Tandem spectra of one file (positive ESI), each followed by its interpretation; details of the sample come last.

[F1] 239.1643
179.143 → 100.0 (C12H19O+); 161.133 → 70.1 (C12H17+); 221.154 → 56.0 (C14H21O2+); 239.164 → 23.1 (C14H23O3+ (precursor)); 119.086 → 22.7 (C9H11+);
203.143 → 21.4 (C14H19O+); 189.128 → 18.6 (C13H17O+); 105.070 → 18.5 (C8H9+); 147.117 → 17.0 (C11H15+); 163.076 → 16.4;
105.034 → 15.3 (C7H5O+); 123.081 → 14.8 (C8H11O+); 107.086 → 12.8 (C8H11+); 133.101 → 12.3 (C10H13+); 121.101 → 10.7 (C9H13+);
145.101 → 10.3 (C11H13+); 95.086 → 9.9 (C7H11+); 159.117 → 9.9 (C12H15+); 207.138 → 9.6 (C13H19O2+); 81.070 → 9.1 (C6H9+);
163.112 → 8.8 (C11H15O+); 221.121 → 8.3; 161.096 → 8.2 (C11H13O+); 135.117 → 7.8 (C10H15+); 111.080 → 7.3 (C7H11O+);
109.065 → 7.1 (C7H9O+); 93.070 → 6.9 (C7H9+); 179.108 → 6.6; 149.096 → 6.1 (C10H13O+); 175.148 → 5.9 (C13H19+);
167.107 → 5.9 (C10H15O2+); 83.049 → 5.8 (C5H7O+); 175.112 → 5.7 (C12H15O+); 193.122 → 5.6 (C12H17O2+); 165.128 → 5.6 (C11H17O+);
171.117 → 5.2 (C13H15+)
Annotation?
Composition C14H23O3+; not identified further. It comes off at 399 s.

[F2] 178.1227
91.054 → 100.0 (C7H7+); 119.086 → 45.9 (C9H11+); 178.123 → 35.7 (C11H16NO+ (precursor)); 94.065 → 3.2; 160.085 → 2.4
Which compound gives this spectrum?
Composition C11H16NO+; not identified further. It comes off at 400 s.

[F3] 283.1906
283.191 → 100.0 (C16H27O4+ (precursor)); 265.180 → 92.8 (C16H25O3+); 125.096 → 62.1 (C8H13O+); 229.159 → 40.5 (C16H21O+); 219.175 → 33.2 (C15H23O+);
247.169 → 28.0 (C16H23O2+); 171.117 → 24.6 (C13H15+); 189.128 → 17.4 (C13H17O+); 205.159 → 16.2 (C14H21O+); 211.148 → 15.0 (C16H19+);
201.164 → 11.8 (C15H21+); 187.148 → 8.0 (C14H19+); 139.075 → 7.2 (C8H11O2+); 111.080 → 7.1 (C7H11O+); 149.096 → 7.1 (C10H13O+);
159.117 → 6.6; 95.086 → 6.5 (C7H11+); 145.101 → 6.5 (C11H13+); 147.081 → 6.0 (C10H11O+); 177.127 → 5.7 (C12H17O+);
161.133 → 4.7 (C12H17+); 173.132 → 4.2 (C13H17+); 147.117 → 3.9 (C11H15+); 121.101 → 3.8 (C9H13+); 127.075 → 3.8 (C7H11O2+);
107.086 → 3.7; 133.101 → 3.4; 163.112 → 3.4; 187.112 → 3.3; 119.086 → 3.1;
137.096 → 3.1; 123.081 → 2.9; 173.096 → 2.8; 135.080 → 2.8; 185.133 → 2.7;
191.107 → 2.7
Best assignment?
C16H27O4+; most likely C16H26O4 as [M+H]+. No structure assigned. It comes off at 400 s.

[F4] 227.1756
100.112 → 100.0 (C6H14N+); 227.176 → 50.7 (C12H23N2O2+ (precursor)); 209.166 → 32.3 (C12H21N2O+); 163.112 → 6.9 (C11H15O+); 95.086 → 5.0 (C7H11+);
121.101 → 4.9 (C9H13+); 135.117 → 4.7 (C10H15+); 90.977 → 4.0; 83.086 → 3.8; 107.086 → 3.7;
181.122 → 3.3; 167.107 → 3.3; 209.119 → 3.1; 93.070 → 3.0; 123.080 → 2.9;
145.101 → 2.7; 191.143 → 2.7; 149.096 → 2.2; 81.070 → 2.2; 133.102 → 2.2
Identity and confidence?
Composition C12H23N2O2+; not identified further. It comes off at 404 s.

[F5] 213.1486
195.138 → 100.0 (C12H19O2+); 125.096 → 92.4 (C8H13O+); 135.117 → 91.0 (C10H15+); 153.091 → 90.3 (C9H13O2+); 177.128 → 67.7 (C12H17O+);
149.133 → 54.3 (C11H17+); 153.055 → 53.5; 107.086 → 46.6 (C8H11+); 93.070 → 36.3 (C7H9+); 213.145 → 34.4;
121.101 → 34.2 (C9H13+); 159.117 → 31.5 (C12H15+); 111.081 → 31.0 (C7H11O+); 109.101 → 29.8 (C8H13+); 137.096 → 26.4 (C9H13O+);
119.085 → 26.4 (C9H11+); 95.086 → 25.9 (C7H11+); 81.070 → 23.5 (C6H9+); 97.065 → 20.5 (C6H9O+); 167.144 → 19.7 (C11H19O+);
123.081 → 19.5 (C8H11O+); 181.123 → 19.0 (C11H17O2+); 153.128 → 18.3 (C10H17O+); 85.065 → 15.7 (C5H9O+); 88.076 → 15.5;
133.101 → 15.5 (C10H13+); 115.075 → 14.2 (C6H11O2+); 109.065 → 14.1 (C7H9O+); 139.075 → 13.4 (C8H11O2+); 83.086 → 12.7 (C6H11+);
79.055 → 12.0 (C6H7+); 139.112 → 11.0 (C9H15O+); 99.044 → 10.7 (C5H7O2+); 167.162 → 10.7; 125.060 → 10.3 (C7H9O2+);
111.044 → 9.9 (C6H7O2+)
What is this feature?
C12H21O3+; most likely C12H20O3 as [M+H]+. No structure assigned. It comes off at 405 s.

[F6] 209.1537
99.081 → 100.0 (C6H11O+); 93.070 → 60.5 (C7H9+); 136.048 → 53.2; 83.049 → 49.1 (C5H7O+); 133.101 → 48.1 (C10H13+);
135.081 → 42.1 (C9H11O+); 135.044 → 32.1; 107.086 → 31.2 (C8H11+); 99.044 → 30.5 (C5H7O2+); 151.112 → 29.5 (C10H15O+);
173.133 → 29.0 (C13H17+); 127.075 → 27.9 (C7H11O2+); 109.101 → 26.9 (C8H13+); 121.101 → 22.8 (C9H13+); 149.133 → 21.5 (C11H17+);
81.070 → 21.4 (C6H9+); 109.065 → 20.2 (C7H9O+); 191.143 → 19.9 (C13H19O+); 105.070 → 18.3 (C8H9+); 153.091 → 18.1 (C9H13O2+);
95.086 → 16.9 (C7H11+); 167.107 → 15.1 (C10H15O2+); 131.086 → 14.6 (C10H11+); 163.112 → 14.2 (C11H15O+); 145.101 → 14.1 (C11H13+);
119.086 → 13.6 (C9H11+); 85.065 → 13.3 (C5H9O+); 135.117 → 13.0 (C10H15+); 123.081 → 12.2 (C8H11O+); 147.117 → 12.0 (C11H15+);
95.049 → 11.8 (C6H7O+); 75.100 → 11.8; 111.081 → 10.6 (C7H11O+); 139.112 → 10.4 (C9H15O+); 191.107 → 10.0;
149.096 → 8.8 (C10H13O+)
What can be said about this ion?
C13H21O2+; most likely C13H20O2 as [M+H]+. No structure assigned. It comes off at 405 s.

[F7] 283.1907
265.180 → 100.0 (C16H25O3+); 283.190 → 92.7 (C16H27O4+ (precursor)); 125.096 → 82.4 (C8H13O+); 247.170 → 36.6 (C16H23O2+); 229.158 → 29.1 (C16H21O+);
219.174 → 26.0 (C15H23O+); 117.055 → 24.8 (C5H9O3+); 205.159 → 23.4 (C14H21O+); 133.101 → 21.4 (C10H13+); 189.127 → 19.6 (C13H17O+);
107.085 → 19.2 (C8H11+); 93.070 → 17.8 (C7H9+); 149.097 → 17.1 (C10H13O+); 145.102 → 16.4 (C11H13+); 139.076 → 15.3 (C8H11O2+);
121.101 → 15.2 (C9H13+); 137.096 → 15.1 (C9H13O+); 201.164 → 14.0 (C15H21+); 95.086 → 14.0 (C7H11+); 111.081 → 13.2 (C7H11O+);
247.133 → 12.7; 191.143 → 12.4 (C13H19O+); 163.112 → 12.2 (C11H15O+); 109.101 → 12.2 (C8H13+); 123.080 → 12.1 (C8H11O+);
171.117 → 12.0 (C13H15+); 167.143 → 11.8 (C11H19O+); 211.149 → 11.6 (C16H19+); 119.086 → 11.5 (C9H11+); 205.122 → 11.3 (C13H17O2+);
177.128 → 11.1 (C12H17O+); 151.112 → 11.0 (C10H15O+); 161.133 → 10.2 (C12H17+); 187.149 → 10.2 (C14H19+); 81.070 → 10.2 (C6H9+);
159.117 → 10.0
Which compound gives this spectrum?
C16H27O4+; most likely C16H26O4 as [M+H]+. No structure assigned. It comes off at 406 s.

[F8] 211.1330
149.060 → 100.0 (C9H9O2+); 105.034 → 58.3 (C7H5O+); 193.122 → 38.8 (C12H17O2+); 151.112 → 36.0 (C10H15O+); 211.133 → 30.2 (C12H19O3+ (precursor));
123.117 → 28.2 (C9H15+); 133.101 → 26.5 (C10H13+); 165.128 → 25.3 (C11H17O+); 107.086 → 22.2 (C8H11+); 147.117 → 20.4 (C11H15+);
95.086 → 17.6 (C7H11+); 175.112 → 16.1 (C12H15O+); 127.039 → 15.0 (C6H7O3+); 81.070 → 14.3 (C6H9+); 109.101 → 13.6 (C8H13+);
99.044 → 12.3 (C5H7O2+); 105.070 → 11.5 (C8H9+); 93.070 → 11.4 (C7H9+); 137.096 → 10.7 (C9H13O+); 135.081 → 10.5 (C9H11O+);
109.065 → 10.1 (C7H9O+); 121.102 → 9.5 (C9H13+); 95.049 → 9.3 (C6H7O+); 119.085 → 9.2 (C9H11+); 153.091 → 7.0 (C9H13O2+);
135.117 → 6.8 (C10H15+); 80.948 → 6.3; 97.065 → 5.9 (C6H9O+); 111.081 → 5.7 (C7H11O+); 179.107 → 5.7 (C11H15O2+);
123.080 → 5.6 (C8H11O+); 137.133 → 5.3 (C10H17+); 193.159 → 5.3; 169.123 → 5.0 (C10H17O2+); 91.054 → 5.0 (C7H7+);
175.148 → 5.0
What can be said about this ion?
Composition C12H19O3+; not identified further. It comes off at 407 s.

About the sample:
Instrument: Q Exactive
Sample metadata: run type: blank
Title: Moorea2021 Diel PearlJam Recharge
